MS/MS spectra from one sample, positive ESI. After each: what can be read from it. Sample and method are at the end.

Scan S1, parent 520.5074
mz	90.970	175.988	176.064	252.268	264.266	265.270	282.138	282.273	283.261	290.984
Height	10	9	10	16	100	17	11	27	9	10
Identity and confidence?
[M+H-H2O]+ of Cer 18:1;O2/16:0, C34H67NO3 (rule-based lipid annotation). Double-bond positions are not determined. Elutes at 756 s.
Assigned peaks: 252.268 C17H34N+ | 264.266 C18H34N+ | 283.261 C18H35O2+

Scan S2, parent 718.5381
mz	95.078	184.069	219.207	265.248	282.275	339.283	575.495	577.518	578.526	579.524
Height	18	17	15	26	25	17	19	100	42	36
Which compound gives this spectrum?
Composition C39H77NO8P+; not identified further. Likely class: Glycerophospholipids. Estimated probability 0.99. Elutes at 748 s.
Assigned peaks: 577.518 C37H69O4+ | 578.526 C33H73NO4P+

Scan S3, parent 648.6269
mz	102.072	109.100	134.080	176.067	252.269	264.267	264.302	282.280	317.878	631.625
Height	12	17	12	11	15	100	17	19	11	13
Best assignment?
[M+H]+ of Cer 18:1;O2/24:1, C42H81NO3 (rule-based lipid annotation). Elutes at 772 s.
Assigned peaks: 109.100 C8H13+ | 134.080 C5H12NO3+ | 252.269 C17H34N+ | 264.267 C18H34N+ | 282.280 C18H36NO+

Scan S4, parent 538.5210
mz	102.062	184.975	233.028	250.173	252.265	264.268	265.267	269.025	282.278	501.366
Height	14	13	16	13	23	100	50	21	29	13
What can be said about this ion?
Lipid: Cer 18:1;O2/16:0 (C34H67NO3, [M+H]+). Double-bond positions are not determined. Elutes at 748 s.
Assigned peaks: 264.268 C18H34N+ | 282.278 C18H36NO+

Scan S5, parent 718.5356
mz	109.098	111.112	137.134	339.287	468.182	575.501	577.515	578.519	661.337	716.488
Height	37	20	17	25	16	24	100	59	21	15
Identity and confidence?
Fragments are those of a phosphatidylethanolamine. Mass fits PE 34:1, C39H76NO8P, as [M+H]+. Only the total of carbons and double bonds is known. Elutes at 718 s.
Assigned peaks: 339.287 C21H39O3+ | 575.501 C37H67O4+ | 577.515 C37H69O4+

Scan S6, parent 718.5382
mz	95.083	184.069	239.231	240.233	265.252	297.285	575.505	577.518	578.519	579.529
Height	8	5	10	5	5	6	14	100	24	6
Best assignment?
Composition C39H77NO8P+; not identified further. Likely class: Glycerophospholipids. Estimated probability 1.00. Elutes at 787 s.
Assigned peaks: 240.233 C15H30NO+ | 265.252 C18H33O+ | 575.505 C37H67O4+ | 577.518 C37H69O4+

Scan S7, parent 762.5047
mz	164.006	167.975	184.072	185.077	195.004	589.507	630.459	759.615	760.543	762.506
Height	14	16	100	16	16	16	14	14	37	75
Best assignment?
Best ion formula, uncertain: C43H73NO8P+. Estimated probability 0.59. Elutes at 679 s.
Assigned peaks: 184.072 C5H15NO4P+ | 195.004 C5H8O6P+ | 630.459 C38H65NO4P+ | 762.506 C43H73NO8P+ (precursor)

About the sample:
Organism listed for the study: Homo sapiens
MS platform: maXis
Preparation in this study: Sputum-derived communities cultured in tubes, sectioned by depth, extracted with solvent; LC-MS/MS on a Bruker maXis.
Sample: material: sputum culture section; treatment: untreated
Dataset: 3D WinCF Tubes
Tags: cystic fibrosis
